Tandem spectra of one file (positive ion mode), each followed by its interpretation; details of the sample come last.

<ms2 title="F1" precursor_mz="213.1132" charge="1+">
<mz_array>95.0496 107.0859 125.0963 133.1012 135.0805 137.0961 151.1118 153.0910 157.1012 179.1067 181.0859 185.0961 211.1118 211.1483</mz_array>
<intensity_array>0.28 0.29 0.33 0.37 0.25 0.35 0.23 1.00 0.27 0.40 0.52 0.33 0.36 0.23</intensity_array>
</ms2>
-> The ion is C11H17O4+. Estimated probability 0.97. It comes off at 434 s.

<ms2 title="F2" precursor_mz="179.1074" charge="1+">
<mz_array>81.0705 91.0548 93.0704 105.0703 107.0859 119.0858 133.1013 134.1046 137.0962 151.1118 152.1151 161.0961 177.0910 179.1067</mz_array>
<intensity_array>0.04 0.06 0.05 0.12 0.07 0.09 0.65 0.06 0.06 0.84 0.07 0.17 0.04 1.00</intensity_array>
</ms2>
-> The ion is C11H15O2+. Estimated probability 1.00. It comes off at 442 s.

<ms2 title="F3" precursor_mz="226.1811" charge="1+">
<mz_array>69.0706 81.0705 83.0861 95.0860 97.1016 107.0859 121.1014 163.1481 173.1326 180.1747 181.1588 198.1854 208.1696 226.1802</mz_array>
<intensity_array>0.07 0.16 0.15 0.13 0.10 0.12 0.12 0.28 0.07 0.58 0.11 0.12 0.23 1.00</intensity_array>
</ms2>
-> The ion is C13H24NO2+. Estimated probability 0.99. It comes off at 439 s.

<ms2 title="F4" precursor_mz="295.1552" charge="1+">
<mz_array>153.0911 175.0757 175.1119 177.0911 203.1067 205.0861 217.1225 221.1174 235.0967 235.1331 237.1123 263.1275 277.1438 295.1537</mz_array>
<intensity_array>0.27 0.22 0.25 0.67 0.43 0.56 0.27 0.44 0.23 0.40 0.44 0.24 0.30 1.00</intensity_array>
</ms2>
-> The ion is C16H23O5+. Estimated probability 0.99. It comes off at 434 s.

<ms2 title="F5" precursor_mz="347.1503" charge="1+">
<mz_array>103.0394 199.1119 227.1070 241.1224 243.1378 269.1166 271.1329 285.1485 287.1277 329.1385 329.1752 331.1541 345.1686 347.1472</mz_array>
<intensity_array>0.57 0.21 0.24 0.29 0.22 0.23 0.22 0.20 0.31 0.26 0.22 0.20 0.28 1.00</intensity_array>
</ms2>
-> Unknown. It comes off at 435 s.

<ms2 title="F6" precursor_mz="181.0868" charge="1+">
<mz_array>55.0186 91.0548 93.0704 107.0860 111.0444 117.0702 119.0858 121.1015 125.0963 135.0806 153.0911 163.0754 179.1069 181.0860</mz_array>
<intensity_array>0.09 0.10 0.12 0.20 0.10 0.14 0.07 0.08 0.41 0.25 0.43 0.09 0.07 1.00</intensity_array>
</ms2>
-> The ion is C10H13O3+. Estimated probability 1.00. It comes off at 428 s.

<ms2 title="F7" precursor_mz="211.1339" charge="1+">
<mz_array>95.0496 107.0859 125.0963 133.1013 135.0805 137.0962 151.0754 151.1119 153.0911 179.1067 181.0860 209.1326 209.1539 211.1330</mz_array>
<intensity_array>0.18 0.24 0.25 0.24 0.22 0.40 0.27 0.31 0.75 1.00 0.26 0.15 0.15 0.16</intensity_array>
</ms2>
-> Ion C12H19O3+, likely [M+H]+ of C12H18O3; structure open. Estimated probability 0.92. It comes off at 432 s.

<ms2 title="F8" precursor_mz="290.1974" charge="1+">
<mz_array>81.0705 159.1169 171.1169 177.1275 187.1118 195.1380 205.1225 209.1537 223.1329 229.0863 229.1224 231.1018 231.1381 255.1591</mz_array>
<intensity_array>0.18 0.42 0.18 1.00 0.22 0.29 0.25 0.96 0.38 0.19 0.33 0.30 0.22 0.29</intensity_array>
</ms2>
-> Ion C14H28NO5+, likely [M+NH4]+ of C14H24O5; structure open. Estimated probability 1.00. It comes off at 439 s.

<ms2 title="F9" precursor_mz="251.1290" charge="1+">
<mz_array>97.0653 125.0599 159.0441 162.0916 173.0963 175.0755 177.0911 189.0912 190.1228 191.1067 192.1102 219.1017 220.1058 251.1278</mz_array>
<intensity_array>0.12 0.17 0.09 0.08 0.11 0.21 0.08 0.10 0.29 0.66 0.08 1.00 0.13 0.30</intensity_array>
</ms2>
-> Ion C14H19O4+, likely [M+H]+ of C14H18O4; structure open. Estimated probability 0.97. It comes off at 429 s.

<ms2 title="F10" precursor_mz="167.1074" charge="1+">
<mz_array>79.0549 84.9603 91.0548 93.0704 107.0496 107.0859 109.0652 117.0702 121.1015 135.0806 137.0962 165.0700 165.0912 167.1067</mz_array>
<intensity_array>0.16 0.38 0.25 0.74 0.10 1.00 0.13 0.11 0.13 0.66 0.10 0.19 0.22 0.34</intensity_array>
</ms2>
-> The ion is C10H15O2+. Estimated probability 1.00. It comes off at 430 s.

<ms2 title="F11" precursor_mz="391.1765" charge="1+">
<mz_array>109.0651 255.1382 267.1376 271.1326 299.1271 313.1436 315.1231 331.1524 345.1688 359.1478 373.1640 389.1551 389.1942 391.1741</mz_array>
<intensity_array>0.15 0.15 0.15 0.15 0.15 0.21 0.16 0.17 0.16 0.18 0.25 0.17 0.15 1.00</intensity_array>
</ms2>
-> The ion is C21H27O7+. Estimated probability 1.00. It comes off at 441 s.

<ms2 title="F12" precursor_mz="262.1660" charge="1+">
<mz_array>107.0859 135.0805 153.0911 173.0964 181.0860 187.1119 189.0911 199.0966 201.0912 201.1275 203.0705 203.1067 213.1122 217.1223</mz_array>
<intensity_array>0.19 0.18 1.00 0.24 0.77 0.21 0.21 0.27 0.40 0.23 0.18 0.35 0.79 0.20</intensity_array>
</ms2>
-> Ion C12H24NO5+, likely [M+NH4]+ of C12H20O5; structure open. Estimated probability 0.99. It comes off at 433 s.

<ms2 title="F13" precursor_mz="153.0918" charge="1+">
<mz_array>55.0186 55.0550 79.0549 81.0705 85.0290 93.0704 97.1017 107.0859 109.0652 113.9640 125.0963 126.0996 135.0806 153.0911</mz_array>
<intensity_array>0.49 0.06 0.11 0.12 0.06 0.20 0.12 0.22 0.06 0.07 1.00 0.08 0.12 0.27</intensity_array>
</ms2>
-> The ion is C9H13O2+. Estimated probability 1.00. It comes off at 428 s.

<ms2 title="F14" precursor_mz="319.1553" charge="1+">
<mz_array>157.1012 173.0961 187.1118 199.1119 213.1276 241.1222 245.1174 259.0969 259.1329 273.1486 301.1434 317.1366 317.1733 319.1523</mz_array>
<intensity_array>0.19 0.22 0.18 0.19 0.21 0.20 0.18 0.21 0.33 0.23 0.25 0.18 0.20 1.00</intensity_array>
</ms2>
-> Not annotated. It comes off at 439 s.

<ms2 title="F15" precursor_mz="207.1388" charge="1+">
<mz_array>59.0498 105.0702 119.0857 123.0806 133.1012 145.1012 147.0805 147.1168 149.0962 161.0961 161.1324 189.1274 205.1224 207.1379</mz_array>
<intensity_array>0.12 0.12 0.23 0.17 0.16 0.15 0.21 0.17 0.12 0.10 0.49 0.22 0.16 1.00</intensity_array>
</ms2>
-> The ion is C13H19O2+. Estimated probability 1.00. It comes off at 434 s.

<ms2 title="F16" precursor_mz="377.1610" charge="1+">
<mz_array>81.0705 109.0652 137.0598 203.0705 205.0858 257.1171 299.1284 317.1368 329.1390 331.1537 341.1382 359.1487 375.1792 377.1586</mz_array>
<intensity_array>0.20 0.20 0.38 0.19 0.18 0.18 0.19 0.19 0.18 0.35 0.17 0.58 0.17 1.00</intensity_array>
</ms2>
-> The ion is C20H25O7+. Estimated probability 1.00. It comes off at 428 s.

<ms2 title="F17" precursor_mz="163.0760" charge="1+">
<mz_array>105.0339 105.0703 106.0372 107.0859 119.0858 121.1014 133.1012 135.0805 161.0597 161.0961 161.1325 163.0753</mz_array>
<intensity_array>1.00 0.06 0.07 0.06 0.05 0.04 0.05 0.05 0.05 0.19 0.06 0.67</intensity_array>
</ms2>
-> Ion C10H11O2+, likely [M+H]+ of C10H10O2; structure open. Estimated probability 0.99. It comes off at 441 s.
Ranked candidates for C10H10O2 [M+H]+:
  Benzoylacetone, CC(=O)CC(=O)c1ccccc1: 23%
  Allyl benzoate, C=CCOC(=O)c1ccccc1: 22%
  cyclopropyl benzoate, O=C(OC1CC1)c1ccccc1: 16%
  none of these: 39%

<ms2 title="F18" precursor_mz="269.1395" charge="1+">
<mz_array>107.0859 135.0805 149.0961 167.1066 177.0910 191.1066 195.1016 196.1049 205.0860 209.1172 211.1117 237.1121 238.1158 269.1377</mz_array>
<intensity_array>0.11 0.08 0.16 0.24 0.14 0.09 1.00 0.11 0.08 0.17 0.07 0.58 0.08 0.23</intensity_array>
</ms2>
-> Ion C14H21O5+, likely [M+H]+ of C14H20O5; structure open. Estimated probability 0.97. It comes off at 438 s.

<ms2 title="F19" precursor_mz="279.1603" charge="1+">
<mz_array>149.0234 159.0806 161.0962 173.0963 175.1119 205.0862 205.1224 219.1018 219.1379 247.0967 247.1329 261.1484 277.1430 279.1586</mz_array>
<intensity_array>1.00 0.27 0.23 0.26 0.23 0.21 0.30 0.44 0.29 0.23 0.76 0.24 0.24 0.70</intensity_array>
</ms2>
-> Ion C16H23O4+, likely [M+H]+ of C16H22O4; structure open. Estimated probability 0.98. It comes off at 433 s.

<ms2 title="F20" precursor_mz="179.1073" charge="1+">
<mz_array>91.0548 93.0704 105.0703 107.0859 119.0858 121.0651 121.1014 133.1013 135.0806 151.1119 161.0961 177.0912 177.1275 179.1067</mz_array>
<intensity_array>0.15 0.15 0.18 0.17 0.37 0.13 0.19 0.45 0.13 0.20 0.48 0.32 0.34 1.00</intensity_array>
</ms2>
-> The ion is C11H15O2+. Estimated probability 1.00. It comes off at 437 s.

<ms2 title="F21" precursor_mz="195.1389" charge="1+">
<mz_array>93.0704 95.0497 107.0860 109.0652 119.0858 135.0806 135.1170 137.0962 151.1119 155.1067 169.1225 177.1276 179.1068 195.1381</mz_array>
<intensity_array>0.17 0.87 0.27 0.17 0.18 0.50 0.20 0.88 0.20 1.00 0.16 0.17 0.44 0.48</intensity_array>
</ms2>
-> The ion is C12H19O2+. Estimated probability 1.00. It comes off at 432 s.

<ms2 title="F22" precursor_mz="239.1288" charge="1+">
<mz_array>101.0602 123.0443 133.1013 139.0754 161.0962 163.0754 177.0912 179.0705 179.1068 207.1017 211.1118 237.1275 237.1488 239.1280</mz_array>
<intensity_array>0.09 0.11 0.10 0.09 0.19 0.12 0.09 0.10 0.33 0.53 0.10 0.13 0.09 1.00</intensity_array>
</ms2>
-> Ion C13H19O4+, likely [M+H]+ of C13H18O4; structure open. Estimated probability 0.95. It comes off at 440 s.

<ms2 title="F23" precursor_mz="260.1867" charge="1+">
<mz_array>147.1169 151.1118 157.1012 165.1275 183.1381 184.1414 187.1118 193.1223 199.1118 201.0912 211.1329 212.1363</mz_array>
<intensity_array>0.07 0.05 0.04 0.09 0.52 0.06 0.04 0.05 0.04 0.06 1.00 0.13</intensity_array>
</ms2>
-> Ion C13H26NO4+, likely [M+NH4]+ of C13H22O4; structure open. Estimated probability 0.97. It comes off at 440 s.

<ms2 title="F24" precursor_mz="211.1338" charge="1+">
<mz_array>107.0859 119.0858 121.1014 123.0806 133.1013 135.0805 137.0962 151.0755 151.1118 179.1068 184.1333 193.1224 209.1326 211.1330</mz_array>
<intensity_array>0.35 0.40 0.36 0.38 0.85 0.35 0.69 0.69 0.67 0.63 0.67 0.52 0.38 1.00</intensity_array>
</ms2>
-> Ion C12H19O3+, likely [M+H]+ of C12H18O3; structure open. Estimated probability 1.00. It comes off at 437 s.
Ranked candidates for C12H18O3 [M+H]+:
  Jasmonic acid, CCC=CCC1C(=O)CCC1CC(=O)O: 16%
  C=C1C2CCC(C=O)(C1(C)C)C2(O)OC: 6%
  3-methoxyundeca-4,6,9-trienoic acid, CC=CCC=CC=CC(CC(=O)O)OC: 3%
  methyl 4,8-dimethyl-9-oxonona-3,7-dienoate, COC(=O)CC=C(C)CCC=C(C)C=O: 3%
  none of these: 72%

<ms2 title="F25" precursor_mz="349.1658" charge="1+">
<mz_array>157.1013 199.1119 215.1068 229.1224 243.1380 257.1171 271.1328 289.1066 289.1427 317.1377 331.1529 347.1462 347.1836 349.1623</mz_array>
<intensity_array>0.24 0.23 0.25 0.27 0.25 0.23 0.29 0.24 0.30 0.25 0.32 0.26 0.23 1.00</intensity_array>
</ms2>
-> No confident match or formula. It comes off at 434 s.

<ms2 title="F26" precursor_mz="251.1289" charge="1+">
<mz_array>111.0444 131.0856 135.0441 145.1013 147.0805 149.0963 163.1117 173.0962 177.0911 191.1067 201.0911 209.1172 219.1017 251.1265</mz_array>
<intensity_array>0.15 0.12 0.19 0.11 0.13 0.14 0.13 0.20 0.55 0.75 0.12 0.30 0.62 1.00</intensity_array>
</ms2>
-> Unknown. It comes off at 443 s.

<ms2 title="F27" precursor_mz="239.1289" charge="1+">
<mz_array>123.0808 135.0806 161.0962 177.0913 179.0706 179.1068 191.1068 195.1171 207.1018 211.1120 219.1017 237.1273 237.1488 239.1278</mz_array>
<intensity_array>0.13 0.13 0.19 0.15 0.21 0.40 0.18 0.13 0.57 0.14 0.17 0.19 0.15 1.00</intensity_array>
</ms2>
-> Ion C13H19O4+, likely [M+H]+ of C13H18O4; structure open. Estimated probability 0.94. It comes off at 429 s.

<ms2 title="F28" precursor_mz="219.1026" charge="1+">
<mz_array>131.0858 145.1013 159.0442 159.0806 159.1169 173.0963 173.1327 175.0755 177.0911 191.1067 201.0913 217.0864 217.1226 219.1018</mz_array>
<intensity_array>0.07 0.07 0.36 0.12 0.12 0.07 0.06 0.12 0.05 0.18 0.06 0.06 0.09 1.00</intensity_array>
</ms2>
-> The ion is C13H15O3+. Estimated probability 1.00. It comes off at 429 s.

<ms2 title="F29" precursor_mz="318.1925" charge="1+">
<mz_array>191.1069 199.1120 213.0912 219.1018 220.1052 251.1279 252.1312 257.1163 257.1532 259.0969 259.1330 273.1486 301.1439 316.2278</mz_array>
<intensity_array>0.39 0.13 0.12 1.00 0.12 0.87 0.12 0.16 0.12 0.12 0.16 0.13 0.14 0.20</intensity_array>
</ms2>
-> Ion C15H28NO6+, likely [M+NH4]+ of C15H24O6; structure open. Estimated probability 0.98. It comes off at 429 s.

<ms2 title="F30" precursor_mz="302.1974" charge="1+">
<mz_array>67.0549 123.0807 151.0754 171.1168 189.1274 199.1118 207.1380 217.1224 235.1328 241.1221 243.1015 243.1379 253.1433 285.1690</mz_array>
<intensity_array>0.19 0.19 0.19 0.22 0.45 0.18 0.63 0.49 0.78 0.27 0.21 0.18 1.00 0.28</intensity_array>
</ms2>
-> Ion C15H28NO5+, likely [M+NH4]+ of C15H24O5; structure open. Estimated probability 0.98. It comes off at 436 s.

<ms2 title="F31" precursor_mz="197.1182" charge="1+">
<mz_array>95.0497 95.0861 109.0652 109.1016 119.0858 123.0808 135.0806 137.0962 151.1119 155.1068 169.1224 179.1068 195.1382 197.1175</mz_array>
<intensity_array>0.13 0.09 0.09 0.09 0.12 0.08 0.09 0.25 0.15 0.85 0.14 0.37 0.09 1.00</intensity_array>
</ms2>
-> The ion is C11H17O3+. Estimated probability 1.00. It comes off at 431 s.

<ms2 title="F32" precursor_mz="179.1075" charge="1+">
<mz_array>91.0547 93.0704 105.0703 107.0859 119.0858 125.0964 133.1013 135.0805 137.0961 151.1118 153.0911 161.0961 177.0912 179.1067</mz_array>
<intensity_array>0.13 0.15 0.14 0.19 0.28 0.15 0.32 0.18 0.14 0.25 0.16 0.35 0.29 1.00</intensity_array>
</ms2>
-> The ion is C11H15O2+. Estimated probability 1.00. It comes off at 431 s.

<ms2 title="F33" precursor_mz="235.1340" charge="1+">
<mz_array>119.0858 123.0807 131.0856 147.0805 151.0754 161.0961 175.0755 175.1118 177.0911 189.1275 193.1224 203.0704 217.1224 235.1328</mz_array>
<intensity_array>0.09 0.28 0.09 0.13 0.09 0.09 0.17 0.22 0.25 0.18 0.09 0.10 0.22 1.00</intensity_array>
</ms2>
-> The ion is C14H19O3+. Estimated probability 1.00. It comes off at 435 s.

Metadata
Listed for the study as a whole: Synechococcus, environmental samples
Acquired on: Q Exactive HF-X
Study design: Interlaboratory comparison of LC-MS analysis of marine dissolved organic matter and algal extracts. Runs are replicate injections of DOM samples and blanks from one lab in positive mode.
Preparation in this study: Solid-phase extracted (PPL) marine DOM samples; LC-MS/MS on Q Exactive HF-X, positive ionisation, MS2 acquisition.
Method: positive mode, MS2, Q Exactive HF-X
Study: DOM Interlab-LCMS 2021 - lab 18
Tags: DOM, Interlab LCMS
Accession: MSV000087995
